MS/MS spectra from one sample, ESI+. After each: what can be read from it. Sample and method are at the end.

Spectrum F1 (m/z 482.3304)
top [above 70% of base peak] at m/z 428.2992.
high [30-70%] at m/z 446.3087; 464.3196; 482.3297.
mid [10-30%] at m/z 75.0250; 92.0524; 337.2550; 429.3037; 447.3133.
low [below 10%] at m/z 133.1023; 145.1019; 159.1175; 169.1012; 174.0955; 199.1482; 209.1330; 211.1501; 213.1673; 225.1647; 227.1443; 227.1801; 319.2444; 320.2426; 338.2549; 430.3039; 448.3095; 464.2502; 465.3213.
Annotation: Composition C27H48NO4S+; not identified further. Class: Steroids and steroid derivatives. Elutes at 6.0 min.
Peak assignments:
  92.0524 = C3H10NS+
  174.0955 = C8H16NOS+
  209.1330 = C16H17+
  213.1673 = C13H25S+
  227.1443 = C16H19O+
  227.1801 = C17H23+
  338.2549 = C20H36NOS+
  428.2992 = C27H42NOS+ loss of 3 H2O
  446.3087 = C27H44NO2S+ loss of 2 H2O
  464.3196 = C27H46NO3S+ loss of H2O
  482.3297 = C27H48NO4S+ (precursor)

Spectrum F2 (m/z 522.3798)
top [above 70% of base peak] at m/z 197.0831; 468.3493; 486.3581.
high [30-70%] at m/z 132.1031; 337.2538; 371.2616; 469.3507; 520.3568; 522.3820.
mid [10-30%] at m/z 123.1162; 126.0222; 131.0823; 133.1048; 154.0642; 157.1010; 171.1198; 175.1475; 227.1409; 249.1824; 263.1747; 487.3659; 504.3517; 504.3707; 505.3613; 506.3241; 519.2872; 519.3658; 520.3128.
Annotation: Composition C30H52NO6+; not identified further. Elutes at 6.2 min.
Ranked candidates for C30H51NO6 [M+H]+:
  CC(CCC(=O)NCCCCCC(=O)O)C1CCC2C3C(O)CC4CC(O)CCC4(C)C3CC(O)C12C 20%
  CCOC(=O)CCCNC(=O)CCC(C)C1CCC2C3C(O)CC4CC(O)CCC4(C)C3CC(O)C12C 9%
  COC(=O)C(NC(=O)CCC(C)C1CCC2C3C(O)CC4CC(O)CCC4(C)C3CC(O)C12C)C(C)C 5%
  none of these 66%
Peak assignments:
  123.1162 = C9H15+
  132.1031 = C6H14NO2+
  154.0642 = C11H8N+
  157.1010 = C12H13+
  175.1475 = C13H19+
  197.0831 = C10H13O4+
  468.3493 = C30H46NO3+ loss of 3 H2O
  469.3507 = C27H49O6+ loss of C3H3N
  486.3581 = C30H48NO4+ loss of 2 H2O
  504.3707 = C30H50NO5+ loss of H2O
  522.3820 = C30H52NO6+ (precursor)

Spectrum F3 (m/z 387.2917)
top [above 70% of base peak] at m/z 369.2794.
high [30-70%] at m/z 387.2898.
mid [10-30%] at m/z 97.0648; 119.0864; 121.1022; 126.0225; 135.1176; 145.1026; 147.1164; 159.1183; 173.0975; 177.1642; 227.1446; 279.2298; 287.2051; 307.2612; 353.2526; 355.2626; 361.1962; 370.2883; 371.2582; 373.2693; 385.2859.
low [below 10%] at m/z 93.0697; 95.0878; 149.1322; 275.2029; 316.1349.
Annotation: Best ion formula, uncertain: C25H39O3+. Elutes at 6.2 min.
Peak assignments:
  93.0697 = C7H9+
  97.0648 = C6H9O+
  119.0864 = C9H11+
  121.1022 = C9H13+
  135.1176 = C10H15+
  145.1026 = C11H13+
  147.1164 = C11H15+
  149.1322 = C11H17+
  159.1183 = C12H15+
  173.0975 = C12H13O+
  177.1642 = C13H21+
  227.1446 = C16H19O+
  275.2029 = C18H27O2+
  307.2612 = C20H35O2+ loss of C5H4O
  353.2526 = C24H33O2+ loss of CH6O
  355.2626 = C24H35O2+ loss of CH4O
  369.2794 = C25H37O2+ loss of H2O
  371.2582 = C24H35O3+ loss of CH4

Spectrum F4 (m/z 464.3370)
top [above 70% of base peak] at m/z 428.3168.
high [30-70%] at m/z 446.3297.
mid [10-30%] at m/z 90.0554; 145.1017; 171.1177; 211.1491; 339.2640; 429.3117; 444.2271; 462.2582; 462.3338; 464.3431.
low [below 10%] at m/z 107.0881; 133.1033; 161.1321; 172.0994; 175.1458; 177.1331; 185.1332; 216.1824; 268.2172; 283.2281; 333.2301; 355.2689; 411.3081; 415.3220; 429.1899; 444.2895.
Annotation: Composition C27H46NO5+; not identified further. Elutes at 6.2 min.
Ranked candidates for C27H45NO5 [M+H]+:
  Sarcoursodeoxycholic acid, CC(CCC(=O)N(C)CC(=O)O)C1CCC2C3C(O)CC4CC(O)CCC4(C)C3CCC12C 11%
  CNCC(=O)C1CC(O)CC2CC(O)C3C4CCC(C(C)CCC(=O)O)C4(C)CCC3C21C 7%
  CC(CCC(=O)N(C)CC(=O)O)C1CCC2C3CC(O)C4CC(O)CCC4(C)C3CCC12C (in silico) 4%
  COC(=O)CNC(=O)CCC(C)C1CCC2C3C(O)CC4CC(O)CCC4(C)C3CCC12C 3%
  none of these 75%
Peak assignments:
  90.0554 = C3H8NO2+
  133.1033 = C10H13+
  145.1017 = C11H13+
  161.1321 = C12H17+
  171.1177 = C13H15+
  172.0994 = C8H14NO3+
  185.1332 = C14H17+
  211.1491 = C16H19+
  283.2281 = C17H31O3+
  411.3081 = C24H43O5+ loss of C3H3N
  428.3168 = C27H42NO3+ loss of 2 H2O
  446.3297 = C27H44NO4+ loss of H2O
  464.3431 = C27H46NO5+ (precursor)

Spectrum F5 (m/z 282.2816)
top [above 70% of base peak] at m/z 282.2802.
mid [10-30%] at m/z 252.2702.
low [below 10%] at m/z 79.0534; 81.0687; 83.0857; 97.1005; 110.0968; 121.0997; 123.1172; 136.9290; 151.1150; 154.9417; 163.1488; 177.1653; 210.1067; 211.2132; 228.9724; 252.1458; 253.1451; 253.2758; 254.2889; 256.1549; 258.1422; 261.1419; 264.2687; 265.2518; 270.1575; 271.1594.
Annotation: Composition C18H36NO+; not identified further. Elutes at 7.0 min.
Peak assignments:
  79.0534 = C6H7+
  81.0687 = C6H9+
  83.0857 = C6H11+
  97.1005 = C7H13+
  110.0968 = C7H12N+
  123.1172 = C9H15+
  252.2702 = C17H34N+ loss of CH2O
  264.2687 = C18H34N+ loss of H2O
  265.2518 = C18H33O+ loss of NH3
  282.2802 = C18H36NO+ (precursor)

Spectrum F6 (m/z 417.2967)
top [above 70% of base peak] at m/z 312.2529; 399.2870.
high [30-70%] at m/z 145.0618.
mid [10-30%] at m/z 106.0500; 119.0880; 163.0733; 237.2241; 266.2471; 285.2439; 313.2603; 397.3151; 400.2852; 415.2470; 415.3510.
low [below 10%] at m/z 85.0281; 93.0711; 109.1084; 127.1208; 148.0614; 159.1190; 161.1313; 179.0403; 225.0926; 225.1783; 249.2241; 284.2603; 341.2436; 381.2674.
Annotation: Ion C21H41N2O6+, likely [M+H]+ of C21H40N2O6; structure open. Class: Carboxylic acids and derivatives. Elutes at 7.3 min.
Ranked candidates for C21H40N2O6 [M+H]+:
  CCCCCCCCCCCCCC(O)CC(=O)NCC(=O)NC(CO)C(=O)O (in silico) 20%
  CC(C)CCCCCCCCCCC(O)CC(=O)NCC(=O)NC(CO)C(=O)O (in silico) 4%
  none of these 76%
Peak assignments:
  85.0281 = C4H5O2+
  93.0711 = C7H9+
  106.0500 = C3H8NO3+
  145.0618 = C5H9N2O3+
  148.0614 = C5H10NO4+
  159.1190 = C12H15+
  163.0733 = C5H11N2O4+
  225.0926 = C15H13O2+
  237.2241 = C16H29O+
  249.2241 = C17H29O+
  266.2471 = C17H32NO+
  284.2603 = C17H34NO2+
  285.2439 = C17H33O3+
  312.2529 = C18H34NO3+
  341.2436 = C18H33N2O4+ loss of C3H8O2
  399.2870 = C21H39N2O5+ loss of H2O

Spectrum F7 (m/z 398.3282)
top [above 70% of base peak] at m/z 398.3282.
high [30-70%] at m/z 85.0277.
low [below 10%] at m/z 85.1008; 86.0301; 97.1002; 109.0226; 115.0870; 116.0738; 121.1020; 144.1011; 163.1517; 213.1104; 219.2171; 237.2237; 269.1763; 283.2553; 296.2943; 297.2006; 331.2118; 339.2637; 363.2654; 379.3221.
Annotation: Ion C23H44NO4+, likely [M]+ of C23H44NO4; structure open. Elutes at 7.5 min.
Peak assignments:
  85.0277 = C4H5O2+
  97.1002 = C7H13+
  144.1011 = C7H14NO2+
  237.2237 = C16H29O+
  269.1763 = C15H25O4+
  296.2943 = C19H38NO+
  398.3282 = C23H44NO4+ (precursor)

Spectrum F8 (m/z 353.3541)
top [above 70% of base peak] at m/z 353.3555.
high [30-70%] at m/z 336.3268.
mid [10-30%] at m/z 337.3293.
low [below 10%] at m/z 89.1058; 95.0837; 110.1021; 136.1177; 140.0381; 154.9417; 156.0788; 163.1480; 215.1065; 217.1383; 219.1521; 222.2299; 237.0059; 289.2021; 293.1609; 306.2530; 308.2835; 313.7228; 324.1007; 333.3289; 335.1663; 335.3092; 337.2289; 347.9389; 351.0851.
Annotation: Ion C22H45N2O+, likely [M+H]+ of C22H44N2O; structure open. Elutes at 7.7 min.
Peak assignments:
  336.3268 = C22H42NO+ loss of NH3
  353.3555 = C22H45N2O+ (precursor)

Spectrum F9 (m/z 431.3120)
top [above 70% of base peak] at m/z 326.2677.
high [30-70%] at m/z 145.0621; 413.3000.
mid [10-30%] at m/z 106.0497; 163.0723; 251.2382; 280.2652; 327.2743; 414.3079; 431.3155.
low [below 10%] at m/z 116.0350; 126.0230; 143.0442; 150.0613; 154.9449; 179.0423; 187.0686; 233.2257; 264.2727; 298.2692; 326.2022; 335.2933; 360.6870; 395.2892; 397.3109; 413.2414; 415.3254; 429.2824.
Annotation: Ion C22H43N2O6+, likely [M+H]+ of C22H42N2O6; structure open. Class: Carboxylic acids and derivatives. Elutes at 7.7 min.
Ranked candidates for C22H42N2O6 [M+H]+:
  N-3-hydroxy-13-methyl-hexadecanoyl glycyl-serine, CC(C)CCCCCCCCCCCC(O)CC(=O)NCC(=O)NC(CO)C(=O)O 46%
  CCCCCCCCCCCCCCC(O)CC(=O)NCC(=O)NC(CO)C(=O)O (in silico) 4%
  none of these 50%
Peak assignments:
  106.0497 = C3H8NO3+
  116.0350 = C4H6NO3+
  145.0621 = C5H9N2O3+
  163.0723 = C5H11N2O4+
  251.2382 = C17H31O+
  280.2652 = C18H34NO+
  326.2677 = C19H36NO3+
  395.2892 = C22H39N2O4+ loss of 2 H2O
  413.3000 = C22H41N2O5+ loss of H2O
  431.3155 = C22H43N2O6+ (precursor)

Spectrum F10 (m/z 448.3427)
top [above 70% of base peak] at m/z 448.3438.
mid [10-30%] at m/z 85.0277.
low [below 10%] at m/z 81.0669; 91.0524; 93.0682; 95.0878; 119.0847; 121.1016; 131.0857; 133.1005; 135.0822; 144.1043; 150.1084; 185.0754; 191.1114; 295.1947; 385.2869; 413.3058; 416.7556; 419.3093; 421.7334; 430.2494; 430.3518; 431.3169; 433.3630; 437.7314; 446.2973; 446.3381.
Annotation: Composition C27H46NO4+; not identified further. Elutes at 7.7 min.
Peak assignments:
  85.0277 = C4H5O2+
  119.0847 = C9H11+
  121.1016 = C9H13+
  131.0857 = C10H11+
  133.1005 = C10H13+
  135.0822 = C9H11O+
  144.1043 = C7H14NO2+
  295.1947 = C17H27O4+
  413.3058 = C27H41O3+ loss of H2O + NH3
  431.3169 = C27H43O4+ loss of NH3
  448.3438 = C27H46NO4+ (precursor)

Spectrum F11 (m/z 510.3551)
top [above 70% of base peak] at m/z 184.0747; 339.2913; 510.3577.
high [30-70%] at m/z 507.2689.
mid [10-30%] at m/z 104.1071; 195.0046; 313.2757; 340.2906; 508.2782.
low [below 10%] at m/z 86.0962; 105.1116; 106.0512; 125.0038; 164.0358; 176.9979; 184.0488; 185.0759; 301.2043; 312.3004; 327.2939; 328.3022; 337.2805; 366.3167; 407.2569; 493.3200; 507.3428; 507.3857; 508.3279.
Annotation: [M+H]+ of LPC 17:0, C25H52NO7P (rule-based lipid annotation). Elutes at 7.9 min.
Peak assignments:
  86.0962 = C5H12N+
  104.1071 = C5H14NO+
  164.0358 = C8H6NO3+
  195.0046 = C5H8O6P+
  313.2757 = C19H37O3+
  328.3022 = C23H38N+
  339.2913 = C21H39O3+
  366.3167 = C19H45NO3P+
  407.2569 = C20H40O6P+
  510.3577 = C25H53NO7P+ (precursor)

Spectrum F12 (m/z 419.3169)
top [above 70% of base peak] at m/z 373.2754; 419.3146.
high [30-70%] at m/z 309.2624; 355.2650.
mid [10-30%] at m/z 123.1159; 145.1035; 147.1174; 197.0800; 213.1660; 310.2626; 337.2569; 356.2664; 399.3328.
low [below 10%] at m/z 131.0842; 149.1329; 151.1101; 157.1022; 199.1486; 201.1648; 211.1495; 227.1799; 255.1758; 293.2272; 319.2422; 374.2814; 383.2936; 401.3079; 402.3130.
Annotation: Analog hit: a known compound | CC(CCC(=O)OCCCCC(O)CO)C1CCC2C3CCC4CC(O)CCC4(C)C3CC(=O)C12C | [M+H]+ | delta -88.0524 | -C4H8O2. Formula C26H42O4, [M+H]+. Treat the relationship as a lead only. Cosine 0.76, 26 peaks. Elutes at 8.2 min.
Peak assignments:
  145.1035 = C11H13+
  147.1174 = C11H15+
  149.1329 = C11H17+
  157.1022 = C12H13+
  199.1486 = C15H19+
  201.1648 = C15H21+
  213.1660 = C16H21+
  227.1799 = C17H23+
  309.2624 = C23H33+
  319.2422 = C24H31+
  337.2569 = C24H33O+ loss of C2H10O3
  355.2650 = C24H35O2+ loss of C2H8O2
  373.2754 = C24H37O3+ loss of C2H6O
  401.3079 = C26H41O3+ loss of H2O
  419.3146 = C26H43O4+ (precursor)

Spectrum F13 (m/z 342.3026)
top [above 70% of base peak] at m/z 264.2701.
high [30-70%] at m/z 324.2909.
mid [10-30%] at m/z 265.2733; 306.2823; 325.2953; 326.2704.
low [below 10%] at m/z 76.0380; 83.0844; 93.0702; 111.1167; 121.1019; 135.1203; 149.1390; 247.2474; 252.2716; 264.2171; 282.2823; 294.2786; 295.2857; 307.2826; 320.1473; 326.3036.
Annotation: [M+H]+ of C20H39NO3. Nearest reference: Cer 18:1;O2/2:0; the fit is partial. (ceramide). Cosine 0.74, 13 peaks. Elutes at 8.4 min.
Peak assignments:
  83.0844 = C6H11+
  93.0702 = C7H9+
  121.1019 = C9H13+
  252.2716 = C17H34N+ loss of C3H6O3
  264.2701 = C18H34N+ loss of C2H6O3
  282.2823 = C18H36NO+ loss of C2H4O2
  294.2786 = C19H36NO+ loss of CH4O2
  306.2823 = C20H36NO+ loss of 2 H2O
  324.2909 = C20H38NO2+ loss of H2O

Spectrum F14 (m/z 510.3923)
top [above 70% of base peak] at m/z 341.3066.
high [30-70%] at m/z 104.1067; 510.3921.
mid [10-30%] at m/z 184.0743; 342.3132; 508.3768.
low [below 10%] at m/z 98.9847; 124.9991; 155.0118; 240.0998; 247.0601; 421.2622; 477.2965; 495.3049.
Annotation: Ion C26H57NO6P+, likely [M+H]+ of C26H56NO6P; structure open. Class: Glycerophospholipids. Elutes at 9.0 min.
Peak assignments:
  104.1067 = C5H14NO+
  124.9991 = C2H6O4P+
  184.0743 = C5H15NO4P+
  341.3066 = C21H41O3+
  510.3921 = C26H57NO6P+ (precursor)

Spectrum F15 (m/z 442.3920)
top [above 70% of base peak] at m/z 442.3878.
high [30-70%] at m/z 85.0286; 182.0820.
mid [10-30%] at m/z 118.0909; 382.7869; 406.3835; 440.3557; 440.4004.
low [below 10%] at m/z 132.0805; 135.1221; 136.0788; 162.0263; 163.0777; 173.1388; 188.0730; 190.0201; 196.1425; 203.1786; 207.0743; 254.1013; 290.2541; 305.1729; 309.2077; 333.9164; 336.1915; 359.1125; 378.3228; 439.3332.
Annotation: Not annotated. Elutes at 9.3 min.

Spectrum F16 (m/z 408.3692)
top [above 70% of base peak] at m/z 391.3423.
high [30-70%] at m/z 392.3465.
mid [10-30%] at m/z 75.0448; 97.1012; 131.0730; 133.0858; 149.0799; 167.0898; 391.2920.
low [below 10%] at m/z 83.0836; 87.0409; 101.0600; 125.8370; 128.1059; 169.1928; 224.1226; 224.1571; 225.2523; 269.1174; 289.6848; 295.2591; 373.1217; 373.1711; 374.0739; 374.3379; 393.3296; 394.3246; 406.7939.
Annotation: Composition C22H50NO5+; not identified further. This ion alone may not settle the call. Elutes at 9.6 min.
Peak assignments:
  75.0448 = C3H7O2+
  97.1012 = C7H13+
  101.0600 = C5H9O2+
  149.0799 = C6H13O4+
  391.3423 = C22H47O5+ loss of NH3

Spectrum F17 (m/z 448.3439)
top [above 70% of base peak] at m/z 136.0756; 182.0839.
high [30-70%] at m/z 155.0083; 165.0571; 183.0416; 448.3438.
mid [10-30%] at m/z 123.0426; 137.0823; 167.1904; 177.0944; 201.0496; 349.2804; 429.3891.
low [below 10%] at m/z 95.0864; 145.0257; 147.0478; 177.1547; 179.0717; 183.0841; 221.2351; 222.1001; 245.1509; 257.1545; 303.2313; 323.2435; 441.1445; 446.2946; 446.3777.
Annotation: Composition C27H46NO4+; not identified further. Class: Carboxylic acids and derivatives. Elutes at 10.0 min.
Peak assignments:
  95.0864 = C7H11+
  136.0756 = C8H10NO+
  137.0823 = C5H13O4+
  165.0571 = C9H9O3+
  179.0717 = C10H11O3+
  182.0839 = C9H12NO3+
  303.2313 = C20H31O2+
  448.3438 = C27H46NO4+ (precursor)

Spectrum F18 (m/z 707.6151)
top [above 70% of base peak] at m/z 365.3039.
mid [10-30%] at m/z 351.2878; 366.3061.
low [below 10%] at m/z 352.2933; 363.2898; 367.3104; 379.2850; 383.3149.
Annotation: Composition C42H84NaO6+; not identified further. Class: Fatty Acyls. Elutes at 10.5 min.

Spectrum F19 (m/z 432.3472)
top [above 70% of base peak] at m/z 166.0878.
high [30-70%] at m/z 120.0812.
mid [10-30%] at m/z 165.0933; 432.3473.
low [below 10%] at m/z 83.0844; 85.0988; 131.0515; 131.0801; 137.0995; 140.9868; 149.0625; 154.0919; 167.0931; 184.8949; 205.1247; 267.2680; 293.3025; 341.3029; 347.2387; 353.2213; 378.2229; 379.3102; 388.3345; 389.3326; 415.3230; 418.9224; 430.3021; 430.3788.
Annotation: N-Stearoyl phenylalanine, CCCCCCCCCCCCCCCCCC(=O)NC(Cc1ccccc1)C(=O)O or a close isomer (C27H45NO3, [M+H]+). Class: Carboxylic acids and derivatives. Elutes at 11.1 min.
Ranked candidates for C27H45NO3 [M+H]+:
  N-Stearoyl phenylalanine, CCCCCCCCCCCCCCCCCC(=O)NC(Cc1ccccc1)C(=O)O 92%
  none of these 8%
Peak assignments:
  83.0844 = C6H11+
  120.0812 = C8H10N+
  165.0933 = C10H13O2+
  166.0878 = C9H12NO2+
  341.3029 = C21H41O3+ loss of C6H5N
  432.3473 = C27H46NO3+ (precursor)

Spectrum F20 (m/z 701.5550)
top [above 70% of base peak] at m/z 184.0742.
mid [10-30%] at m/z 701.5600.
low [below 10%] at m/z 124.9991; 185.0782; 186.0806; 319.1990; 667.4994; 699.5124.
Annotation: [M+H]+ of SM 34:2;O2, C39H77N2O6P. Elutes at 11.6 min.
Peak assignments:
  184.0742 = C5H15NO4P+
  701.5600 = C39H78N2O6P+ (precursor)

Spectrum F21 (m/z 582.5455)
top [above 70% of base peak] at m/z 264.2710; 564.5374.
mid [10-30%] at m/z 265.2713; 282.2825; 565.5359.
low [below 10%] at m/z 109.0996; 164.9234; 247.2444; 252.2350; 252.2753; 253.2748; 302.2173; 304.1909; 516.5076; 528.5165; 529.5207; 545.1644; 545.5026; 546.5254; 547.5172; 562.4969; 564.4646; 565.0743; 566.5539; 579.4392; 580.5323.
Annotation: Ion C36H72NO4+, likely [M+H]+ of C36H71NO4; structure open. Class: Sphingolipids. Elutes at 12.3 min.
Peak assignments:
  264.2710 = C18H34N+
  282.2825 = C18H36NO+
  528.5165 = C36H66NO+ loss of 3 H2O
  546.5254 = C36H68NO2+ loss of 2 H2O
  564.5374 = C36H70NO3+ loss of H2O

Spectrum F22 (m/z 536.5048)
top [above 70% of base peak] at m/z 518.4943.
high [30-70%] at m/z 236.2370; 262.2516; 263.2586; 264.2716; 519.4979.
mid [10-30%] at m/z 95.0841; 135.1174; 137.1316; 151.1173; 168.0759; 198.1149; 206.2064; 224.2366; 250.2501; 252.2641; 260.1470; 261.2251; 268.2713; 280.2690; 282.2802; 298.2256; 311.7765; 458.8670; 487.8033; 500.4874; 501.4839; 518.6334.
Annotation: Fragments are those of a ceramide. Mass fits Cer 34:2;O2, C34H65NO3, as [M+H]+. Elutes at 13.2 min.
Peak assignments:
  135.1174 = C10H15+
  137.1316 = C10H17+
  198.1149 = C10H16NO3+
  224.2366 = C15H30N+
  236.2370 = C16H30N+
  261.2251 = C18H29O+
  262.2516 = C18H32N+
  264.2716 = C18H34N+
  282.2802 = C18H36NO+
  500.4874 = C34H62NO+ loss of 2 H2O
  518.4943 = C34H64NO2+ loss of H2O

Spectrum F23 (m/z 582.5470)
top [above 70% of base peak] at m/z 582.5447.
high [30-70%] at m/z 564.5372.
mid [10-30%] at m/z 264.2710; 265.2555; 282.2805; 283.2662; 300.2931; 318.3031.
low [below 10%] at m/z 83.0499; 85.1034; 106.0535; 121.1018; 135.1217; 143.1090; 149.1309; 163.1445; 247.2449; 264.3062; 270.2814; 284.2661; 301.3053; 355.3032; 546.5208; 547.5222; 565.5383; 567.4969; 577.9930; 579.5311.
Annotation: Composition C36H72NO4+; not identified further. Class: Sphingolipids. Elutes at 13.4 min.
Peak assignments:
  83.0499 = C5H7O+
  121.1018 = C9H13+
  143.1090 = C8H15O2+
  247.2449 = C18H31+
  264.2710 = C18H34N+
  265.2555 = C18H33O+
  270.2814 = C17H36NO+
  282.2805 = C18H36NO+
  283.2662 = C18H35O2+
  300.2931 = C18H38NO2+
  318.3031 = C18H40NO3+
  564.5372 = C36H70NO3+ loss of H2O
  582.5447 = C36H72NO4+ (precursor)

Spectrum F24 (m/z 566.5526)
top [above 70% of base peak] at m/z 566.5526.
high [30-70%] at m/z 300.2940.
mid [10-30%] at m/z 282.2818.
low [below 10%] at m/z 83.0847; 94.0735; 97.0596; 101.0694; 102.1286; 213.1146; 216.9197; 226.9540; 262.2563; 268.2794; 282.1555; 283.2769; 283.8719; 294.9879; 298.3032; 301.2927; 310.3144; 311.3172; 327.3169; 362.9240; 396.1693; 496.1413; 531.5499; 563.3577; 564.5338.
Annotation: Composition C36H72NO3+; not identified further. Elutes at 14.5 min.
Peak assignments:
  83.0847 = C6H11+
  282.2818 = C18H36NO+
  300.2940 = C18H38NO2+
  301.2927 = C22H37+
  310.3144 = C20H40NO+
  566.5526 = C36H72NO3+ (precursor)

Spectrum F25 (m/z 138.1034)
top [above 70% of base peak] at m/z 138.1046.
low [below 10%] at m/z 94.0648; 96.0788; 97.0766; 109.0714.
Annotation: Composition C7H12N3+; not identified further. Elutes at 14.6 min.
Peak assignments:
  94.0648 = C6H8N+ loss of CH4N2
  97.0766 = C5H9N2+ loss of C2H3N
  138.1046 = C7H12N3+ (precursor)

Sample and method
Organism: Mus musculus
Instrument: maXis
Preparation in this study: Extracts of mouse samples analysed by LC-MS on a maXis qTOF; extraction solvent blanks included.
Run details: genotype: Rag1 knockout; model: MUP-uPA
Study: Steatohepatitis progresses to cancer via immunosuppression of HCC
